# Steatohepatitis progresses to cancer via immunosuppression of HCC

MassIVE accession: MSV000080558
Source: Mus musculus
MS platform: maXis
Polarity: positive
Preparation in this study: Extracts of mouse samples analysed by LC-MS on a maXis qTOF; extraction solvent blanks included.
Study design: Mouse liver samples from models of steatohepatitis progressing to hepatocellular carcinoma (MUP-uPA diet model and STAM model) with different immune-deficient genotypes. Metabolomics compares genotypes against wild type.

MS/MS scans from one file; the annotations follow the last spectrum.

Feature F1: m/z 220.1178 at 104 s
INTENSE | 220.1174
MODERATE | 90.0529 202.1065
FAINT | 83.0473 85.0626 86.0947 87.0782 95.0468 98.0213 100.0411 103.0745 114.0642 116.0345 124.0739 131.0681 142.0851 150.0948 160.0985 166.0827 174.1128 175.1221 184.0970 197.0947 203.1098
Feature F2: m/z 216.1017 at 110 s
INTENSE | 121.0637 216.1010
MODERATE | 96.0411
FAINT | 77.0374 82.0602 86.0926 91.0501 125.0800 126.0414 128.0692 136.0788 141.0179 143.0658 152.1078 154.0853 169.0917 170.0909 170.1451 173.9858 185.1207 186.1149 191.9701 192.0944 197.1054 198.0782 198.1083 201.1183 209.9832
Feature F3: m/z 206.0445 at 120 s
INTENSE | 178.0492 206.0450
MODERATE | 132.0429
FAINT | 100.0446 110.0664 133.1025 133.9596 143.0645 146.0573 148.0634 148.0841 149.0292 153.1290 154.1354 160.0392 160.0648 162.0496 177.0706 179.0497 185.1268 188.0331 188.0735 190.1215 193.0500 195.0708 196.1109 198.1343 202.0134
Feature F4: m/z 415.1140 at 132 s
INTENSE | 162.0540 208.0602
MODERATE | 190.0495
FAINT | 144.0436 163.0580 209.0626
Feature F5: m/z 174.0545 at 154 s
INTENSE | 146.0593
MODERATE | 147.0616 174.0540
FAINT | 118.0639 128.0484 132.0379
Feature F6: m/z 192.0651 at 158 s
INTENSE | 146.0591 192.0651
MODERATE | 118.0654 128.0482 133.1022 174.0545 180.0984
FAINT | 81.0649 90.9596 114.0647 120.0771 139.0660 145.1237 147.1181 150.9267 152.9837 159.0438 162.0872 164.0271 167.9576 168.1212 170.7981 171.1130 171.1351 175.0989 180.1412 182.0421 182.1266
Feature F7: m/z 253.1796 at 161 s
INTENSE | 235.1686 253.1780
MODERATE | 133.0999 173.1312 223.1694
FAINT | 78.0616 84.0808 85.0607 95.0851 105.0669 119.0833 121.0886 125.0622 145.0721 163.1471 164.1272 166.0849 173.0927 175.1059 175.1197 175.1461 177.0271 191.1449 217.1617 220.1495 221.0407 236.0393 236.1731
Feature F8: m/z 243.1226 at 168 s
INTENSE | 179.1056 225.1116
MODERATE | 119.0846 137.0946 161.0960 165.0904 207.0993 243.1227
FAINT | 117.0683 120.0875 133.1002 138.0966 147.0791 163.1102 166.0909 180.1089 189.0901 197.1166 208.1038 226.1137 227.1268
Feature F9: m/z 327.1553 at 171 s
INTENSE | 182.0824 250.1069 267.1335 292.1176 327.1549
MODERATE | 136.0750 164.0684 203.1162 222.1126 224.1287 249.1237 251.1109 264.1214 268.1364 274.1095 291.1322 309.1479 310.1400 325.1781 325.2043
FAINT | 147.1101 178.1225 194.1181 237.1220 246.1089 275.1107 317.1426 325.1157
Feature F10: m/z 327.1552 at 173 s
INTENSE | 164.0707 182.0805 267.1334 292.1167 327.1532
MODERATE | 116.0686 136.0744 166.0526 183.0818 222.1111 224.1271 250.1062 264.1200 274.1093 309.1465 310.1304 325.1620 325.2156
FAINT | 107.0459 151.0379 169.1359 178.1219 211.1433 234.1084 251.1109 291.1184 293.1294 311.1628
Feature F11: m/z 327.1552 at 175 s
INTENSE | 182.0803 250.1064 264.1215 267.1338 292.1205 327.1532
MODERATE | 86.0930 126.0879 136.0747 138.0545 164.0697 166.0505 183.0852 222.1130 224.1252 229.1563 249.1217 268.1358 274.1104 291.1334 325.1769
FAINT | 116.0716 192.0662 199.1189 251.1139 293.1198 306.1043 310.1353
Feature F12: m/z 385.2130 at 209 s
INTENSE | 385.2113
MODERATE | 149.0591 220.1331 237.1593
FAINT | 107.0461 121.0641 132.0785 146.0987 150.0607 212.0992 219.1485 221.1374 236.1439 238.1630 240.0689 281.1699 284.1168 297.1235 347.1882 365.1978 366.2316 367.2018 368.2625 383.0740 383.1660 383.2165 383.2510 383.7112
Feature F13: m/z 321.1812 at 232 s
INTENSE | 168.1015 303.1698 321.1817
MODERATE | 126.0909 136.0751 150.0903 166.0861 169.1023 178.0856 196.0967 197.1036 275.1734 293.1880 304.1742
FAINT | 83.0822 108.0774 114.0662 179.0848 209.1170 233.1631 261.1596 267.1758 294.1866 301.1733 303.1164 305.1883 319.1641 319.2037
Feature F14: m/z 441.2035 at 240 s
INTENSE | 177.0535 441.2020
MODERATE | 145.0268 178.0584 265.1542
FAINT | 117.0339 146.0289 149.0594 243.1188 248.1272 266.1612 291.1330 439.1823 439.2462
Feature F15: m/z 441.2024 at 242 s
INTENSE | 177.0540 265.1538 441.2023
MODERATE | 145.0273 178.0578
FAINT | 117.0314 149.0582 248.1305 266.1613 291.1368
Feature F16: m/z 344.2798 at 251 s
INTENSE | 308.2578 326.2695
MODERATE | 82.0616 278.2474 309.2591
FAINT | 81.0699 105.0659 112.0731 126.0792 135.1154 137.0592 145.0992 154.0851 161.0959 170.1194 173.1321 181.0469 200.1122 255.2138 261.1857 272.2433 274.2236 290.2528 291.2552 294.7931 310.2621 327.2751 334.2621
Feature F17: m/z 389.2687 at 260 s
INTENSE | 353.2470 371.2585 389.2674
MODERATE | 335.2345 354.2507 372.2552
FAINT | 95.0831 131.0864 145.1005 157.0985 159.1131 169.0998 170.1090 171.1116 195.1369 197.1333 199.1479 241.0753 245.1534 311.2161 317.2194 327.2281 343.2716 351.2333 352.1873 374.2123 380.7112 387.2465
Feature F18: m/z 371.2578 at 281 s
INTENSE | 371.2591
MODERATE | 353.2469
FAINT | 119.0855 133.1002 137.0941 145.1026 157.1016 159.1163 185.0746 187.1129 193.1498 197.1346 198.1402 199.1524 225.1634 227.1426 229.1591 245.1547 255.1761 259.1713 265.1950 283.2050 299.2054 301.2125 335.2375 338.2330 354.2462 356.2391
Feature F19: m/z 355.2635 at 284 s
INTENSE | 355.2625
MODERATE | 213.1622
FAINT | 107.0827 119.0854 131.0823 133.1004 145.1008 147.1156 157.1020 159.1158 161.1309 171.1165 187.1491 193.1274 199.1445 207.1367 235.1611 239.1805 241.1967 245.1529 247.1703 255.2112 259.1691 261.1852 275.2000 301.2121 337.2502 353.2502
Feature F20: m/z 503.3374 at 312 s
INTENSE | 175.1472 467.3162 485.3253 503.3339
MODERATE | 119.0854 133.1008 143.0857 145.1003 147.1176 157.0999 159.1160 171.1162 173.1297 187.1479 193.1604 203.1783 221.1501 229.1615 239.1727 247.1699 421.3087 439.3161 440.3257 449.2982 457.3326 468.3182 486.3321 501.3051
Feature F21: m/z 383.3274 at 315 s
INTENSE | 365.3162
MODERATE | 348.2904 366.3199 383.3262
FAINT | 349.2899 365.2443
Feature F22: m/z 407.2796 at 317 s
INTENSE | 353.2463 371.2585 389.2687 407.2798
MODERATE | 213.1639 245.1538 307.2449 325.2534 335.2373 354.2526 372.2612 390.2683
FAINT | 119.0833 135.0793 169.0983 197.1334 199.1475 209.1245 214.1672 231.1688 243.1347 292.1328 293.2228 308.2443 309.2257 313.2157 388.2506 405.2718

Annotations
F1 (220.1178): Putatively pantothenic acid (C9H17NO5, [M+H]+): CC(C)(CO)C(O)C(=O)NCCC(=O)O. (Organooxygen compounds).
Peaks: 220.1174 = precursor; 202.1065 = C9H16NO4+; 184.0970 = C9H14NO3+; 174.1128 = C8H16NO3+; 142.0851 = C7H12NO2+; 116.0345 = C4H6NO3+ (*C(=O)NCCC(=O)O); 103.0745 = C5H11O2+ (*C(O)C(C)(C)CO)
F2 (216.1017): The ion is C13H14NO2+.
Peaks: 216.1010 = precursor; 121.0637 = C8H9O+; 77.0374 = C6H5+
F3 (206.0445): C10H8NO4+; most likely C10H7NO4 as [M+H]+. No structure assigned.
Peaks: 206.0450 = precursor; 188.0331 = C10H6NO3+; 178.0492 = C9H8NO3+; 160.0392 = C9H6NO2+
Chance of each structure for C10H7NO4 [M+H]+: xanthurenic acid, O=C(O)c1cc(O)c2cccc(O)c2n1, p=0.34; not listed, p=0.66
F4 (415.1140): The ion is C20H19N2O8+.
Peaks: 208.0602 = C10H10NO4+; 190.0495 = C10H8NO3+; 162.0540 = C9H8NO2+
F5 (174.0545): C10H8NO2+; most likely C10H7NO2 as [M+H]+. No structure assigned.
Peaks: 174.0540 = precursor; 146.0593 = C9H8NO+; 128.0484 = C9H6N+
Chance of each structure for C10H7NO2 [M+H]+: 2-quinolinecarboxylic acid, O=C(O)c1ccc2ccccc2n1, p=0.43; not listed, p=0.57
F6 (192.0651): C10H10NO3+; most likely C10H9NO3 as [M+H]+. No structure assigned.
Peaks: 192.0651 = precursor; 174.0545 = C10H8NO2+; 146.0591 = C9H8NO+; 128.0482 = C9H6N+; 118.0654 = C8H8N+
Chance of each structure for C10H9NO3 [M+H]+: (2-oxo-2,3-dihydro-1H-indol-3-yl)acetic acid, O=C(O)CC1C(O)=Nc2ccccc21, p=0.10; not listed, p=0.90
F7 (253.1796): The ion is C15H25O3+.
Peaks: 253.1780 = precursor; 235.1686 = C15H23O2+; 223.1694 = C14H23O2+; 173.1312 = C13H17+; 163.1471 = C12H19+; 133.0999 = C10H13+; 95.0851 = C7H11+
F8 (243.1226): The ion is C12H19O5+.
Peaks: 243.1227 = precursor; 225.1116 = C12H17O4+; 197.1166 = C11H17O3+; 189.0901 = C12H13O2+; 179.1056 = C11H15O2+; 165.0904 = C10H13O2+; 161.0960 = C11H13O+; 133.1002 = C10H13+; 119.0846 = C9H11+
F9 (327.1553): The ion is C15H23N2O6+.
Peaks: 327.1549 = precursor; 292.1176 = C15H18NO5+; 291.1322 = C15H19N2O4+; 267.1335 = C13H19N2O4+; 264.1214 = C14H18NO4+; 250.1069 = C13H16NO4+; 249.1237 = C13H17N2O3+; 237.1220 = C12H17N2O3+; 222.1126 = C12H16NO3+; 182.0824 = C12H10N2+•; 178.1225 = C11H16NO+; 136.0750 = C8H10NO+
F10 (327.1552): The ion is C15H23N2O6+.
Peaks: 327.1532 = precursor; 292.1167 = C15H18NO5+; 267.1334 = C13H19N2O4+; 250.1062 = C13H16NO4+; 224.1271 = C12H18NO3+; 222.1111 = C12H16NO3+; 211.1433 = C11H19N2O2+; 182.0805 = C9H12NO3+; 178.1219 = C11H16NO+; 166.0526 = C11H6N2+•; 164.0707 = C9H10NO2+; 151.0379 = C8H7O3+; 136.0744 = C8H10NO+
F11 (327.1552): The ion is C15H23N2O6+.
Peaks: 327.1532 = precursor; 291.1334 = C15H19N2O4+; 267.1338 = C13H19N2O4+; 264.1215 = C14H18NO4+; 250.1064 = C13H16NO4+; 249.1217 = C13H17N2O3+; 182.0803 = C9H12NO3+; 164.0697 = C9H10NO2+; 138.0545 = C7H8NO2+; 136.0747 = C8H10NO+
F12 (385.2130): The ion is C22H29N2O4+.
Peaks: 385.2113 = precursor; 367.2018 = C22H27N2O3+; 297.1235 = C17H17N2O3+; 237.1593 = C13H21N2O2+; 220.1331 = C13H18NO2+; 219.1485 = C13H19N2O+; 149.0591 = C9H9O2+; 121.0641 = C8H9O+
F13 (321.1812): C17H25N2O4+; most likely C17H24N2O4 as [M+H]+. No structure assigned.
Peaks: 321.1817 = precursor; 303.1698 = C17H23N2O3+; 275.1734 = C16H23N2O2+; 261.1596 = C15H21N2O2+; 233.1631 = C14H21N2O+; 209.1170 = C12H17O3+; 197.1036 = C10H15NO3+•; 196.0967 = C10H14NO3+; 179.0848 = C14H11+; 178.0856 = C10H12NO2+; 168.1015 = C9H14NO2+; 166.0861 = C9H12NO2+; 150.0903 = C9H12NO+; 136.0751 = C8H10NO+; 126.0909 = C7H12NO+
F14 (441.2035): [M+H]+ of Diferuloyl putrescine (C24H28N2O6); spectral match. COc1cc(C=CC(=O)NCCCCNC(=O)C=Cc2ccc(O)c(OC)c2)ccc1O. Compound class: Phenols.
Peaks: 441.2020 = precursor; 265.1542 = C14H21N2O3+ (*NCCCCNC(=O)C=Cc1ccc(O)c(OC)c1); 248.1272 = C14H18NO3+ (*CCCCNC(=O)C=Cc1ccc(O)c(OC)c1); 177.0535 = C10H9O3+ feruloyl acylium; 149.0594 = C9H9O2+ (*C=Cc1ccc(O)c(OC)c1); 117.0339 = C8H5O+
F15 (441.2024): Putatively Diferuloyl putrescine (C24H28N2O6, [M+H]+): COc1cc(C=CC(=O)NCCCCNC(=O)C=Cc2ccc(O)c(OC)c2)ccc1O. Compound class: Phenols.
Peaks: 441.2023 = precursor; 291.1368 = C20H19O2+; 265.1538 = C14H21N2O3+ (*NCCCCNC(=O)C=Cc1ccc(O)c(OC)c1); 177.0540 = C10H9O3+ feruloyl acylium; 145.0273 = C9H5O2+
F16 (344.2798): The ion is C19H38NO4+.
Peaks: 326.2695 = C19H36NO3+; 308.2578 = C19H34NO2+; 278.2474 = C18H32NO+; 81.0699 = C6H9+
F17 (389.2687): The ion is C24H37O4+. Class: Steroids and steroid derivatives.
Peaks: 389.2674 = precursor; 371.2585 = C24H35O3+; 353.2470 = C24H33O2+; 335.2345 = C24H31O+; 245.1534 = C16H21O2+; 199.1479 = C15H19+; 195.1369 = C12H19O2+; 169.0998 = C13H13+; 145.1005 = C11H13+
Chance of each structure: 3beta-Hydroxy-11-oxo-5beta-chol-8-en-24-oic Acid, CC(CCC(=O)O)C1CCC2C3=C(C(=O)CC21C)C1(C)CCC(O)CC1CC3 as [M+H]+, p=0.04; 3,12-Diketocholanic acid, CC(CCC(=O)O)C1CCC2C3CCC4CC(=O)CCC4(C)C3CC(=O)C12C as [M+H]+, p=0.04; 3beta,7alpha,12alpha-Trihydroxychol-5-en-24-oic Acid, CC(CCC(=O)O)C1CCC2C3C(O)C=C4CC(O)CCC4(C)C3CC(O)C12C as [M+H-H2O]+, p=0.03; not listed, p=0.89
F18 (371.2578): The ion is C24H35O3+. May be an in-source fragment.
Peaks: 371.2591 = precursor; 353.2469 = C24H33O2+; 335.2375 = C24H31O+; 283.2050 = C20H27O+; 265.1950 = C20H25+; 229.1591 = C16H21O+; 227.1426 = C16H19O+; 225.1634 = C17H21+; 159.1163 = C12H15+; 157.1016 = C12H13+; 133.1002 = C10H13+; 119.0855 = C9H11+
F19 (355.2635): The ion is C24H35O2+. May be an in-source fragment.
Peaks: 355.2625 = precursor; 337.2502 = C24H33O+; 275.2000 = C18H27O2+; 261.1852 = C17H25O2+; 259.1691 = C17H23O2+; 255.2112 = C19H27+; 245.1529 = C16H21O2+; 213.1622 = C16H21+; 207.1367 = C13H19O2+; 171.1165 = C13H15+; 159.1158 = C12H15+; 147.1156 = C11H15+; 145.1008 = C11H13+; 133.1004 = C10H13+; 119.0854 = C9H11+
F20 (503.3374): The ion is C30H47O6+.
Peaks: 503.3339 = precursor; 486.3321 = C30H46O5+•; 485.3253 = C30H45O5+; 467.3162 = C30H43O4+; 440.3257 = C29H44O3+•; 421.3087 = C29H41O2+; 203.1783 = C15H23+; 187.1479 = C14H19+; 175.1472 = C13H19+; 171.1162 = C13H15+; 159.1160 = C12H15+; 157.0999 = C12H13+; 145.1003 = C11H13+; 143.0857 = C11H11+; 133.1008 = C10H13+; 119.0854 = C9H11+
F21 (383.3274): C22H43N2O3+; most likely C22H42N2O3 as [M+H]+. No structure assigned.
Peaks: 383.3262 = precursor; 365.3162 = C22H41N2O2+; 348.2904 = C22H38NO2+
F22 (407.2796): The ion is C24H39O5+. Class: Steroids and steroid derivatives.
Peaks: 407.2798 = precursor; 389.2687 = C24H37O4+; 371.2585 = C24H35O3+; 353.2463 = C24H33O2+; 335.2373 = C24H31O+; 313.2157 = C21H29O2+; 245.1538 = C16H21O2+; 213.1639 = C16H21+; 199.1475 = C15H19+; 135.0793 = C9H11O+
